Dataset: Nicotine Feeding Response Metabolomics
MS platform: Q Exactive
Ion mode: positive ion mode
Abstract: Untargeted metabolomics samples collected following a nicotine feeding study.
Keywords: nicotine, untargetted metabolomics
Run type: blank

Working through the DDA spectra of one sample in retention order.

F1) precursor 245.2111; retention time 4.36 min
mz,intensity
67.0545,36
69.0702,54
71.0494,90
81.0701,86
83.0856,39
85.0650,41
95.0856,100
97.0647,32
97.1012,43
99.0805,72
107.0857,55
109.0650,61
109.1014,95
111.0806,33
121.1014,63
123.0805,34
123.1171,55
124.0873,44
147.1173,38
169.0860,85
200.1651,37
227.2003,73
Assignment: Ion C14H29O3+, likely [M+H]+ of C14H28O3; structure open.
Peak assignments: 227.2003: C14H27O2+; 147.1173: C11H15+; 123.1171: C9H15+; 121.1014: C9H13+; 111.0806: C7H11O+; 109.1014: C8H13+; 109.0650: C7H9O+; 107.0857: C8H11+; 99.0805: C6H11O+; 97.1012: C7H13+; 97.0647: C6H9O+; 95.0856: C7H11+; 85.0650: C5H9O+; 83.0856: C6H11+; 81.0701: C6H9+; 71.0494: C4H7O+; 69.0702: C5H9+; 67.0545: C5H7+

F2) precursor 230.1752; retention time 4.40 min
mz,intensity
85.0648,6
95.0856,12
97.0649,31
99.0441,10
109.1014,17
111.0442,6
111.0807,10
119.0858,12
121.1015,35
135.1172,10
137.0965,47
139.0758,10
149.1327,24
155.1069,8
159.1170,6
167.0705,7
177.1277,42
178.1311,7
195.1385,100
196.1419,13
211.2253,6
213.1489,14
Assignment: Ion C12H24NO3+, likely [M+NH4]+ of C12H20O3; structure open. Class: Lactones.
Peak assignments: 213.1489: C12H21O3+; 195.1385: C12H19O2+; 177.1277: C12H17O+; 159.1170: C12H15+; 155.1069: C9H15O2+; 149.1327: C11H17+; 137.0965: C9H13O+; 135.1172: C10H15+; 121.1015: C9H13+; 119.0858: C9H11+; 111.0807: C7H11O+; 111.0442: C6H7O2+; 109.1014: C8H13+; 99.0441: C5H7O2+; 97.0649: C6H9O+; 95.0856: C7H11+; 85.0648: C5H9O+

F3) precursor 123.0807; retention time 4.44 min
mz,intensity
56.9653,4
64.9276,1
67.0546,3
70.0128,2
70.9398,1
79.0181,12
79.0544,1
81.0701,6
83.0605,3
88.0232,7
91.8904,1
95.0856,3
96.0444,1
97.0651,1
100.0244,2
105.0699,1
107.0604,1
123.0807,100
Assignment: Ion C8H11O+, likely [M+H]+ of C8H10O; structure open.
Peak assignments: 105.0699: C8H9+; 97.0651: C6H9O+; 95.0856: C7H11+; 81.0701: C6H9+; 79.0544: C6H7+; 79.0181: C5H3O+; 67.0546: C5H7+

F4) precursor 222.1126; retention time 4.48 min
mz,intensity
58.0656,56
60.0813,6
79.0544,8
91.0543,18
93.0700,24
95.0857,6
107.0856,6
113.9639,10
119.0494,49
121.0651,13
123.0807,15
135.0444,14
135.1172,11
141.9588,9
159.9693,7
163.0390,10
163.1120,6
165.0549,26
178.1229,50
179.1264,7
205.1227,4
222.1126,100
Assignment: The ion is C12H16NO3+.
Peak assignments: 222.1126: C12H16NO3+ precursor; 178.1229: C11H16NO+; 165.0549: C9H9O3+; 163.1120: C11H15O+; 163.0390: C9H7O3+; 135.1172: C10H15+; 135.0444: C8H7O2+; 121.0651: C8H9O+; 119.0494: C8H7O+; 107.0856: C8H11+; 95.0857: C7H11+; 93.0700: C7H9+; 91.0543: C7H7+; 79.0544: C6H7+; 60.0813: C3H10N+; 58.0656: C3H8N+

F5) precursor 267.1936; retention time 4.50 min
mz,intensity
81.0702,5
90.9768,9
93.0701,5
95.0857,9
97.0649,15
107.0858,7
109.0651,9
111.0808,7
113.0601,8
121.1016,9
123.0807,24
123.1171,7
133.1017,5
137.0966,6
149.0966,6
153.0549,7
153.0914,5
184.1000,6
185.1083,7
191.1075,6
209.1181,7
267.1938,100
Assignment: The ion is C14H28NaO3+. Another ion of the same compound would help confirm this.
Peak assignments: 267.1938: C14H28NaO3+ precursor; 137.0966: C9H13O+; 133.1017: C10H13+; 123.1171: C9H15+; 121.1016: C9H13+; 113.0601: C6H9O2+; 111.0808: C7H11O+; 109.0651: C7H9O+; 107.0858: C8H11+; 97.0649: C6H9O+; 95.0857: C7H11+; 93.0701: C7H9+; 81.0702: C6H9+
